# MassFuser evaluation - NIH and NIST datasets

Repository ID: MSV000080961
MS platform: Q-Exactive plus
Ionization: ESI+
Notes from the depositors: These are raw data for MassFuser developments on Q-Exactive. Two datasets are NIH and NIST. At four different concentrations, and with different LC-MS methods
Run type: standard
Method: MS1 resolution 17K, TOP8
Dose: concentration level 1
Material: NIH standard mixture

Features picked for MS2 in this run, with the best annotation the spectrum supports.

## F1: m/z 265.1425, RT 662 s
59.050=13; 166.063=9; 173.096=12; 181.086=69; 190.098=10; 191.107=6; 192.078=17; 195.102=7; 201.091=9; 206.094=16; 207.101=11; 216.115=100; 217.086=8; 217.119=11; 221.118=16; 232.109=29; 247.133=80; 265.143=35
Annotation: The ion is C15H21O4+.
Annotated peaks: 59.050: C3H7O+ | 173.096: C12H13O+ (C3H8O3 lost) | 181.086: C10H13O3+ (C5H8O lost) | 191.107: C12H15O2+ (C3H6O2 lost) | 192.078: C11H12O3+• | 195.102: C11H15O3+ (C4H6O lost) | 201.091: C13H13O2+ (C2H8O2 lost) | 206.094: C12H14O3+• | 207.101: C12H15O3+ (C3H6O lost) | 216.115: C14H16O2+• | 217.086: C13H13O3+ (C2H8O lost) | 221.118: C13H17O3+ (C2H4O lost) | 232.109: C14H16O3+• | 247.133: C15H19O3+ (H2O lost) | 265.143: C15H21O4+ (precursor)

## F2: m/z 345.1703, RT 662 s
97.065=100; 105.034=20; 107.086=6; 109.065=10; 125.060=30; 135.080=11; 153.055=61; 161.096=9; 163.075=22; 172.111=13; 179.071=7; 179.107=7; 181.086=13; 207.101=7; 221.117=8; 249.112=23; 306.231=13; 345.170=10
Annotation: The ion is C20H25O5+.
Annotated peaks: 97.065: C6H9O+ | 105.034: C7H5O+ | 107.086: C8H11+ | 109.065: C7H9O+ | 125.060: C7H9O2+ | 135.080: C9H11O+ | 153.055: C8H9O3+ (C12H16O2 lost) | 161.096: C11H13O+ (C9H12O4 lost) | 163.075: C10H11O2+ (C10H14O3 lost) | 179.071: C10H11O3+ (C10H14O2 lost) | 179.107: C11H15O2+ (C9H10O3 lost) | 181.086: C10H13O3+ (C10H12O2 lost) | 207.101: C12H15O3+ (C8H10O2 lost) | 221.117: C13H17O3+ (C7H8O2 lost) | 249.112: C14H17O4+ (C6H8O lost) | 345.170: C20H25O5+ (precursor)

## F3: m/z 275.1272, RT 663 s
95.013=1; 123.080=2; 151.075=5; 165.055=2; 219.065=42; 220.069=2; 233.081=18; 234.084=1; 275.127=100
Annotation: The ion is C16H19O4+. May be an in-source fragment.
Annotated peaks: 151.075: C9H11O2+ (C7H8O2 lost) | 165.055: C9H9O3+ (C7H10O lost) | 219.065: C12H11O4+ (C4H8 lost) | 233.081: C13H13O4+ (C3H6 lost) | 275.127: C16H19O4+ (precursor)

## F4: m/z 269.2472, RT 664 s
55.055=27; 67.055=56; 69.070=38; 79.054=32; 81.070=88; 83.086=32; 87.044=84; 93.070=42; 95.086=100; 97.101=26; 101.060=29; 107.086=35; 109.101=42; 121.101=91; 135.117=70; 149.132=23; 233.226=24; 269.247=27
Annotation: The ion is C17H33O2+.
Annotated peaks: 55.055: C4H7+ | 67.055: C5H7+ | 69.070: C5H9+ | 79.054: C6H7+ (C11H26O2 lost) | 81.070: C6H9+ (C11H24O2 lost) | 83.086: C6H11+ (C11H22O2 lost) | 87.044: C4H7O2+ (C13H26 lost) | 93.070: C7H9+ (C10H24O2 lost) | 95.086: C7H11+ (C10H22O2 lost) | 97.101: C7H13+ (C10H20O2 lost) | 101.060: C5H9O2+ (C12H24 lost) | 107.086: C8H11+ (C9H22O2 lost) | 109.101: C8H13+ (C9H20O2 lost) | 121.101: C9H13+ (C8H20O2 lost) | 135.117: C10H15+ (C7H18O2 lost) | 233.226: C17H29+ (2 H2O lost) | 269.247: C17H33O2+ (precursor)

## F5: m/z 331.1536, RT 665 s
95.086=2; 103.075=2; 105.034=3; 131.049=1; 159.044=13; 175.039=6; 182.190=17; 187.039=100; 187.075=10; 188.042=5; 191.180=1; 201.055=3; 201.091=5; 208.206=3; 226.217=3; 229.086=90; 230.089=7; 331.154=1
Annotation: Likely formula C19H22O5 ([M+H]+, ion C19H23O5+). Likely class: Coumarins and derivatives.
Annotated peaks: 159.044: C10H7O2+ (C9H16O3 lost) | 175.039: C10H7O3+ (C9H16O2 lost) | 187.039: C11H7O3+ (C8H16O2 lost) | 187.075: C12H11O2+ (C7H12O3 lost) | 201.091: C13H13O2+ (C6H10O3 lost) | 229.086: C14H13O3+ (C5H10O2 lost) | 331.154: C19H23O5+ (precursor)
Structure candidates for C19H22O5 [M+H]+, most likely first: columbianetin isovalerate, CC(C)CC(=O)OC(C)(C)C1Cc2c(ccc3ccc(=O)oc23)O1 22% | CCC(C)C(=O)OC(C)(C)C1Cc2c(ccc3ccc(=O)oc23)O1 8% | something else 70%

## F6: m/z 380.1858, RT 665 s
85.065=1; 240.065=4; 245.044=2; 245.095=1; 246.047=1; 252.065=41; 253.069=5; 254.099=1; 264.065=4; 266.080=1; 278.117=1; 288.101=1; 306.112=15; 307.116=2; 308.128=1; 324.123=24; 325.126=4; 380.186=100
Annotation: The ion is C23H26NO4+. Likely class: Quinolines and derivatives.
Annotated peaks: 240.065: C14H10NO3+ (C9H16O lost) | 252.065: C15H10NO3+ (C8H16O lost) | 264.065: C16H10NO3+ (C7H16O lost) | 306.112: C19H16NO3+ (C4H10O lost) | 324.123: C19H18NO4+ (C4H8 lost) | 380.186: C23H26NO4+ (precursor)

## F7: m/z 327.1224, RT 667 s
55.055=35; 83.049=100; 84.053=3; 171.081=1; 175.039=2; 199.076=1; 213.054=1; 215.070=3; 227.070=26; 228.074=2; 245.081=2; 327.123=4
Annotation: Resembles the [M+H]+ spectrum of (8,8-dimethyl-2,10-dioxo-9H-pyrano[2,3-f]chromen-9-yl) (Z)-2-methylbut-2-enoate (CC=C(C)C(=O)OC1C(=O)c2c(ccc3ccc(=O)oc23)OC1(C)C, m/z 343.1176); the precursor differs by -O. Likely C19H18O5, observed as [M+H]+. Suggests one oxygen fewer (a deoxy form).
Annotated peaks: 55.055: C4H7+ | 83.049: C5H7O+ | 171.081: C12H11O+ (C7H8O4 lost) | 199.076: C13H11O2+ (C6H8O3 lost) | 215.070: C13H11O3+ (C6H8O2 lost) | 227.070: C14H11O3+ (C5H8O2 lost) | 245.081: C14H13O4+ (C5H6O lost) | 327.123: C19H19O5+ (precursor)

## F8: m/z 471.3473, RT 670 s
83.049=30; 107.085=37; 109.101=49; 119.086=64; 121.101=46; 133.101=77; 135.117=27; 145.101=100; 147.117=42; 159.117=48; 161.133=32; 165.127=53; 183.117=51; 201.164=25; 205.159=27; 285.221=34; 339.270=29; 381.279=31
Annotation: The ion is C30H47O4+.
Annotated peaks: 83.049: C5H7O+ | 107.085: C8H11+ | 109.101: C8H13+ | 119.086: C9H11+ | 121.101: C9H13+ | 133.101: C10H13+ | 135.117: C10H15+ | 145.101: C11H13+ | 147.117: C11H15+ | 159.117: C12H15+ | 161.133: C12H17+ | 165.127: C11H17O+ | 183.117: C14H15+ | 201.164: C15H21+ | 205.159: C14H21O+ | 285.221: C20H29O+ (C10H18O3 lost) | 339.270: C24H35O+ (C6H12O3 lost) | 381.279: C26H37O2+ (C4H10O2 lost)

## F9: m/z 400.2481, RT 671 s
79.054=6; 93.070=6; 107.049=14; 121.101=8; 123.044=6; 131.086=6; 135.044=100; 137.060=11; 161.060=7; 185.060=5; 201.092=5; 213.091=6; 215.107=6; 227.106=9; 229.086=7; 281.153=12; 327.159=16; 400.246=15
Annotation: The ion is C24H34NO4+. Likely class: Benzodioxoles.
Annotated peaks: 79.054: C6H7+ | 93.070: C7H9+ | 107.049: C7H7O+ | 121.101: C9H13+ | 123.044: C7H7O2+ | 131.086: C10H11+ | 135.044: C8H7O2+ | 137.060: C8H9O2+ | 161.060: C10H9O2+ | 185.060: C12H9O2+ | 201.092: C13H13O2+ (C11H21NO2 lost) | 213.091: C14H13O2+ (C10H21NO2 lost) | 215.107: C14H15O2+ (C10H19NO2 lost) | 227.106: C15H15O2+ (C9H19NO2 lost) | 229.086: C14H13O3+ (C10H21NO lost) | 281.153: C19H21O2+ (C5H13NO2 lost) | 327.159: C20H23O4+ (C4H11N lost) | 400.246: C24H34NO4+ (precursor)

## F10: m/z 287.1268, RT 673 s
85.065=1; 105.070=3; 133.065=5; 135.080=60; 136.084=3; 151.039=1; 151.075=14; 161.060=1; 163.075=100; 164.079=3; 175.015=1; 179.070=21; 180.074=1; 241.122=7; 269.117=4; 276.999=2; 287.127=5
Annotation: Likely formula C17H18O4 ([M+H]+, ion C17H19O4+). Likely class: Stilbenes.
Annotated peaks: 133.065: C9H9O+ (C8H10O3 lost) | 135.080: C9H11O+ (C8H8O3 lost) | 151.075: C9H11O2+ (C8H8O2 lost) | 163.075: C10H11O2+ (C7H8O2 lost) | 179.070: C10H11O3+ (C7H8O lost) | 241.122: C16H17O2+ (CH2O2 lost) | 269.117: C17H17O3+ (H2O lost) | 287.127: C17H19O4+ (precursor)
Structure candidates for C17H18O4 [M+H]+, most likely first: COc1ccc(C(C)C(=O)c2ccc(OC)cc2O)cc1 49% | something else 51%

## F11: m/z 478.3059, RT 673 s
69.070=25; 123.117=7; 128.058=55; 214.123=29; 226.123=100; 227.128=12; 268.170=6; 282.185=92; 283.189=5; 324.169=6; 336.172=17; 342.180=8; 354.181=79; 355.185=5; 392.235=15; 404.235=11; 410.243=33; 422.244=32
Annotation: Likely formula C29H39N3O3 ([M+H]+, ion C29H40N3O3+).
Annotated peaks: 69.070: C5H9+ | 123.117: C9H15+ | 214.123: C14H16NO+ | 226.123: C15H16NO+ | 268.170: C18H22NO+ | 282.185: C19H24NO+ (C10H16N2O2 lost) | 324.169: C19H22N3O2+ (C10H18O lost) | 336.172: C20H22N3O2+ (C9H18O lost) | 342.180: C19H24N3O3+ (C10H16 lost) | 354.181: C20H24N3O3+ (C9H16 lost) | 410.243: C24H32N3O3+ (C5H8 lost) | 422.244: C25H32N3O3+ (C4H8 lost)

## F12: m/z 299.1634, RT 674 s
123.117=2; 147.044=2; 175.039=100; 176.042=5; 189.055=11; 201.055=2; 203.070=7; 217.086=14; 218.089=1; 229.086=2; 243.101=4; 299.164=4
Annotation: The ion is C19H23O3+. Likely class: Prenol lipids.
Annotated peaks: 175.039: C10H7O3+ (C9H16 lost) | 189.055: C11H9O3+ (C8H14 lost) | 203.070: C12H11O3+ (C7H12 lost) | 217.086: C13H13O3+ (C6H10 lost) | 243.101: C15H15O3+ (C4H8 lost) | 299.164: C19H23O3+ (precursor)

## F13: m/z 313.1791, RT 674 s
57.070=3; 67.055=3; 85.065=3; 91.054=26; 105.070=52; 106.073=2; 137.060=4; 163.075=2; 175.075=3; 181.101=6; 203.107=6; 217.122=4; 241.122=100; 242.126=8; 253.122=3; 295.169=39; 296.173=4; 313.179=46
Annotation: The ion is C20H25O3+. Likely class: Stilbenes.
Annotated peaks: 91.054: C7H7+ | 105.070: C8H9+ | 137.060: C8H9O2+ (C12H16O lost) | 181.101: C14H13+ (C6H12O3 lost) | 203.107: C13H15O2+ (C7H10O lost) | 217.122: C14H17O2+ (C6H8O lost) | 241.122: C16H17O2+ (C4H8O lost) | 295.169: C20H23O2+ (H2O lost) | 313.179: C20H25O3+ (precursor)

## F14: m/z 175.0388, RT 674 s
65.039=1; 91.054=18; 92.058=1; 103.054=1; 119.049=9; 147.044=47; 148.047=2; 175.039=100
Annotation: The ion is C10H7O3+.
Annotated peaks: 91.054: C7H7+ (C3O3 lost) | 119.049: C8H7O+ (C2O2 lost) | 147.044: C9H7O2+ (CO lost) | 175.039: C10H7O3+ (precursor)

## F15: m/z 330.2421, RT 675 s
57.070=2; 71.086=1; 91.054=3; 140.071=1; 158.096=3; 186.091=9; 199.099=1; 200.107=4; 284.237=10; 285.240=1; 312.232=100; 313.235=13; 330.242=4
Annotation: The ion is C21H32NO2+.
Annotated peaks: 186.091: C12H12NO+ (C9H20O lost) | 200.107: C13H14NO+ (C8H18O lost) | 284.237: C20H30N+ (CH2O2 lost) | 312.232: C21H30NO+ (H2O lost) | 330.242: C21H32NO2+ (precursor)

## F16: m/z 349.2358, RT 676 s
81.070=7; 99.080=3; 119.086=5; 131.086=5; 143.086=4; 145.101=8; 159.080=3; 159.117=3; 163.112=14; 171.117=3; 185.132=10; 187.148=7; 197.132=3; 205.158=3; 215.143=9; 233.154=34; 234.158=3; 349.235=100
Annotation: The ion is C21H33O4+.
Annotated peaks: 81.070: C6H9+ | 99.080: C6H11O+ | 119.086: C9H11+ | 131.086: C10H11+ | 143.086: C11H11+ | 145.101: C11H13+ | 159.080: C11H11O+ (C10H22O3 lost) | 159.117: C12H15+ (C9H18O4 lost) | 163.112: C11H15O+ (C10H18O3 lost) | 171.117: C13H15+ (C8H18O4 lost) | 185.132: C14H17+ (C7H16O4 lost) | 187.148: C14H19+ (C7H14O4 lost) | 205.158: C14H21O+ (C7H12O3 lost) | 215.143: C15H19O+ (C6H14O3 lost) | 233.154: C15H21O2+ (C6H12O2 lost) | 349.235: C21H33O4+ (precursor)
Structure candidates, most likely first: CCCCCC(=O)OC1C=C(CO)C(O)(CO)C2(C)C(O)CCC(C)(C)C12 as [M+H-2H2O]+ 7% | Nanangenine F, CCCCCC(=O)OC1C=C(C)C(O)(C=O)C2(C)C(O)CCC(C)(C)C12 as [M+H-H2O]+ 4% | C=C(C(=O)O)C1CC(OC(=O)CC(C)CC)C2(C)CCCC(=C)C2C1 as [M+H]+ 4% | something else 85%

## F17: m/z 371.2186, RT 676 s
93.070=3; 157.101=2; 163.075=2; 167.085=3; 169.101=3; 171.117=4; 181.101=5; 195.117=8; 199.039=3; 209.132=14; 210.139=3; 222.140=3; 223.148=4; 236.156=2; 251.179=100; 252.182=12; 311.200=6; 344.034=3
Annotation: The ion is C23H31O4+. Likely class: Prenol lipids.
Annotated peaks: 171.117: C13H15+ | 181.101: C14H13+ (C9H18O4 lost) | 195.117: C15H15+ (C8H16O4 lost) | 209.132: C16H17+ (C7H14O4 lost) | 251.179: C19H23+ (C4H8O4 lost) | 311.200: C21H27O2+ (C2H4O2 lost)

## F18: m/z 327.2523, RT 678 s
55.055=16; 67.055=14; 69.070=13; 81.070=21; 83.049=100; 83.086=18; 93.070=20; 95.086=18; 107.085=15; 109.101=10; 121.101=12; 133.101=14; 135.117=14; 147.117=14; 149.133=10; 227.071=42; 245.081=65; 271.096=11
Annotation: Likely formula C19H34O4 ([M+H]+, ion C19H35O4+).
Annotated peaks: 55.055: C4H7+ | 67.055: C5H7+ | 69.070: C5H9+ | 81.070: C6H9+ | 83.049: C5H7O+ | 83.086: C6H11+ | 93.070: C7H9+ | 95.086: C7H11+ | 107.085: C8H11+ | 109.101: C8H13+ | 121.101: C9H13+ | 133.101: C10H13+ (C9H22O4 lost) | 135.117: C10H15+ (C9H20O4 lost) | 147.117: C11H15+ (C8H20O4 lost) | 149.133: C11H17+ (C8H18O4 lost)

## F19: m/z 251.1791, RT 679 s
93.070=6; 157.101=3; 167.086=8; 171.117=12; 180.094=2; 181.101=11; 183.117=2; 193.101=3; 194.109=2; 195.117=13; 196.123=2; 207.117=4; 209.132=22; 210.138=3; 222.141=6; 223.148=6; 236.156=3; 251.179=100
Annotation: The ion is C19H23+. Co-elutes with F17, which gives this ion as a fragment: possibly formed in the source.
Annotated peaks: 93.070: C7H9+ (C12H14 lost) | 157.101: C12H13+ (C7H10 lost) | 167.086: C13H11+ (C6H12 lost) | 171.117: C13H15+ (C6H8 lost) | 180.094: C14H12+• | 181.101: C14H13+ (C5H10 lost) | 183.117: C14H15+ (C5H8 lost) | 193.101: C15H13+ (C4H10 lost) | 194.109: C15H14+• | 195.117: C15H15+ (C4H8 lost) | 207.117: C16H15+ (C3H8 lost) | 209.132: C16H17+ (C3H6 lost) | 222.141: C17H18+• | 223.148: C17H19+ (C2H4 lost) | 236.156: C18H20+• | 251.179: C19H23+ (precursor)

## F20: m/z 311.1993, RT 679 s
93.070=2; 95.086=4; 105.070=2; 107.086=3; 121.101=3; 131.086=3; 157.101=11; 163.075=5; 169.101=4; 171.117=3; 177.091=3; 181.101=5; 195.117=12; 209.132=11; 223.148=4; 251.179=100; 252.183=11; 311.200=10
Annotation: The ion is C21H27O2+. Likely class: Prenol lipids.
Annotated peaks: 157.101: C12H13+ (C9H14O2 lost) | 163.075: C10H11O2+ (C11H16 lost) | 181.101: C14H13+ (C7H14O2 lost) | 195.117: C15H15+ (C6H12O2 lost) | 209.132: C16H17+ (C5H10O2 lost) | 251.179: C19H23+ (C2H4O2 lost) | 311.200: C21H27O2+ (precursor)

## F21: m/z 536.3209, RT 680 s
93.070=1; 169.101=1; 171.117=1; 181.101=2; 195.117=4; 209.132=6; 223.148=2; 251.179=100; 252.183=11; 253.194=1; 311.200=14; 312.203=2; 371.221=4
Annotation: Likely formula C29H42O8 ([M+NH4]+, ion C29H46NO8+).
Annotated peaks: 209.132: C16H17+ | 251.179: C19H23+ | 311.200: C21H27O2+

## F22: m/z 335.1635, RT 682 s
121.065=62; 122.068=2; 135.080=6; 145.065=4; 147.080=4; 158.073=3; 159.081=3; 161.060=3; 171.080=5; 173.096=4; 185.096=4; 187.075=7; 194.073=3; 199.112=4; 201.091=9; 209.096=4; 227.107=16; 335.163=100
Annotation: Likely formula C22H22O3 ([M+H]+, ion C22H23O3+).
Annotated peaks: 121.065: C8H9O+ | 135.080: C9H11O+ | 145.065: C10H9O+ (C12H14O2 lost) | 147.080: C10H11O+ (C12H12O2 lost) | 159.081: C11H11O+ (C11H12O2 lost) | 161.060: C10H9O2+ (C12H14O lost) | 171.080: C12H11O+ (C10H12O2 lost) | 173.096: C12H13O+ (C10H10O2 lost) | 185.096: C13H13O+ (C9H10O2 lost) | 187.075: C12H11O2+ (C10H12O lost) | 199.112: C14H15O+ (C8H8O2 lost) | 201.091: C13H13O2+ (C9H10O lost) | 209.096: C15H13O+ (C7H10O2 lost) | 227.107: C15H15O2+ (C7H8O lost) | 335.163: C22H23O3+ (precursor)
Structure candidates for C22H22O3 [M+H]+, most likely first: COc1ccc(C=CC2=CC(=O)CC(c3ccc(OC)cc3)C2)cc1 (in silico) 13% | 2,3-bis[(4-methoxyphenyl)methylidene]cyclohexan-1-one, COc1ccc(C=C2CCCC(=O)C2=Cc2ccc(OC)cc2)cc1 13% | 2,6-bis[(4-methoxyphenyl)methylidene]cyclohexan-1-one, COc1ccc(C=C2CCCC(=Cc3ccc(OC)cc3)C2=O)cc1 8% | something else 66%

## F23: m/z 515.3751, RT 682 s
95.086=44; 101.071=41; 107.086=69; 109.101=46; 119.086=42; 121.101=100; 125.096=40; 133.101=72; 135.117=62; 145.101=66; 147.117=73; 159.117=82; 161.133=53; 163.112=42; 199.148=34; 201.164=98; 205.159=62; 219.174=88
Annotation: Likely formula C32H50O5 ([M+H]+, ion C32H51O5+). Likely class: Prenol lipids.
Annotated peaks: 95.086: C7H11+ | 107.086: C8H11+ | 109.101: C8H13+ | 119.086: C9H11+ | 121.101: C9H13+ | 125.096: C8H13O+ | 133.101: C10H13+ | 135.117: C10H15+ | 145.101: C11H13+ | 147.117: C11H15+ | 159.117: C12H15+ | 161.133: C12H17+ | 163.112: C11H15O+ | 199.148: C15H19+ | 201.164: C15H21+ | 205.159: C14H21O+ | 219.174: C15H23O+
Structure candidates, most likely first: Alisol B 23-acetate, CC(=O)OC(CC(C)C1=C2CC(O)C3C4(C)CCC(=O)C(C)(C)C4CCC3(C)C2(C)CC1)C1OC1(C)C as [M+H]+ 6% | alisol A 24-acetate, CC(=O)OC(C(O)CC(C)C1=C2CC(O)C3C4(C)CCC(=O)C(C)(C)C4CCC3(C)C2(C)CC1)C(C)(C)O as [M+H-H2O]+ 6% | something else 88%

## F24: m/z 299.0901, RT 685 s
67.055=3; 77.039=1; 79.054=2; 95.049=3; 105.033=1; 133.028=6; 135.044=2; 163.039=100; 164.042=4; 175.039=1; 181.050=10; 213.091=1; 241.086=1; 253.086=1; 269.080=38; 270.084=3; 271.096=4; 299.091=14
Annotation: The ion is C17H15O5+.
Annotated peaks: 133.028: C8H5O2+ (C9H10O3 lost) | 163.039: C9H7O3+ (C8H8O2 lost) | 181.050: C9H9O4+ (C8H6O lost) | 269.080: C16H13O4+ (CH2O lost) | 299.091: C17H15O5+ (precursor)

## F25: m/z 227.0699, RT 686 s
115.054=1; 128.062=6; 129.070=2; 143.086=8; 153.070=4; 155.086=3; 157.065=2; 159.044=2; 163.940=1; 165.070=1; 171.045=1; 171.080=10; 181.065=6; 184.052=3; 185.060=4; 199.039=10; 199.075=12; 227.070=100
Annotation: The ion is C14H11O3+. Likely class: Coumarins and derivatives.
Annotated peaks: 115.054: C9H7+ (C5H4O3 lost) | 128.062: C10H8+• | 129.070: C10H9+ (C4H2O3 lost) | 143.086: C11H11+ (C3O3 lost) | 153.070: C12H9+ (C2H2O3 lost) | 155.086: C12H11+ (C2O3 lost) | 157.065: C11H9O+ (C3H2O2 lost) | 159.044: C10H7O2+ (C4H4O lost) | 165.070: C13H9+ (CH2O3 lost) | 171.045: C11H7O2+ (C3H4O lost) | 171.080: C12H11O+ (C2O2 lost) | 181.065: C13H9O+ (CH2O2 lost) | 184.052: C12H8O2+• | 185.060: C12H9O2+ (C2H2O lost) | 199.039: C12H7O3+ (C2H4 lost) | 199.075: C13H11O2+ (CO lost) | 227.070: C14H11O3+ (precursor)

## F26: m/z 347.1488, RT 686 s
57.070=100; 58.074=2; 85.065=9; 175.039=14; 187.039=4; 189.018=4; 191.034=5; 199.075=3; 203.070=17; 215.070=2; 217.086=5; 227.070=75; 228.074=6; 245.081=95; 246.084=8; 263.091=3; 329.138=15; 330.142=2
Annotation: The ion is C19H23O6+. Likely class: Coumarins and derivatives.
Annotated peaks: 57.070: C4H9+ | 85.065: C5H9O+ | 175.039: C10H7O3+ (C9H16O3 lost) | 187.039: C11H7O3+ (C8H16O3 lost) | 191.034: C10H7O4+ (C9H16O2 lost) | 203.070: C12H11O3+ (C7H12O3 lost) | 217.086: C13H13O3+ (C6H10O3 lost) | 227.070: C14H11O3+ (C5H12O3 lost) | 245.081: C14H13O4+ (C5H10O2 lost) | 329.138: C19H21O5+ (H2O lost)

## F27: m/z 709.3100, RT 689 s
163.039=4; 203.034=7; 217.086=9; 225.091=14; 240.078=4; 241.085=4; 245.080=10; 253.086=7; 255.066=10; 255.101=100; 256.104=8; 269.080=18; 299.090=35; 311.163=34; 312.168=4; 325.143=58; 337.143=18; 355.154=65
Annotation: No annotation.

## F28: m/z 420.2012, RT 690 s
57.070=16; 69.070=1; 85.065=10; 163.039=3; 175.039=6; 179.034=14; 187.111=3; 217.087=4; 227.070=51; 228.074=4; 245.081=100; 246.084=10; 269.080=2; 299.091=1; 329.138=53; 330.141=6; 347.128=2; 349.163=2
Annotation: Likely formula C22H26O7 ([M+NH4]+, ion C22H30NO7+). Likely class: Coumarins and derivatives.
Annotated peaks: 57.070: C4H9+ | 85.065: C5H9O+ | 175.039: C10H7O3+ | 179.034: C9H7O4+ | 227.070: C14H11O3+ (C8H19NO4 lost) | 245.081: C14H13O4+ (C8H17NO3 lost) | 329.138: C19H21O5+ (C3H9NO2 lost)
Structure candidates for C22H26O7 [M+NH4]+, most likely first: CCC(=O)OC1c2c(ccc3ccc(=O)oc23)OC(C)(C)C1OC(=O)C(C)CC 30% | CCC(=O)OC1c2c(ccc3ccc(=O)oc23)OC(C)(C)C1OC(=O)CC(C)C (in silico) 6% | something else 64%

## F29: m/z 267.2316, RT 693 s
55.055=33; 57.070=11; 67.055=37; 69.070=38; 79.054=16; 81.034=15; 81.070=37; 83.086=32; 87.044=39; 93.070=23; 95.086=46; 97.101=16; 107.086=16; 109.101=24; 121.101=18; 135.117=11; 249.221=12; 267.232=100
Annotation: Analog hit: FA 18:1 | [M+H-H2O]+ | delta +1.9793 | +O -CH2. Ion formula C17H31O2+. The link is tentative.
Annotated peaks: 55.055: C4H7+ | 57.070: C4H9+ | 67.055: C5H7+ | 69.070: C5H9+ (C12H22O2 lost) | 79.054: C6H7+ (C11H24O2 lost) | 81.034: C5H5O+ (C12H26O lost) | 81.070: C6H9+ (C11H22O2 lost) | 83.086: C6H11+ (C11H20O2 lost) | 87.044: C4H7O2+ (C13H24 lost) | 93.070: C7H9+ (C10H22O2 lost) | 95.086: C7H11+ (C10H20O2 lost) | 97.101: C7H13+ (C10H18O2 lost) | 107.086: C8H11+ (C9H20O2 lost) | 109.101: C8H13+ (C9H18O2 lost) | 121.101: C9H13+ (C8H18O2 lost) | 135.117: C10H15+ (C7H16O2 lost) | 249.221: C17H29O+ (H2O lost) | 267.232: C17H31O2+ (precursor)
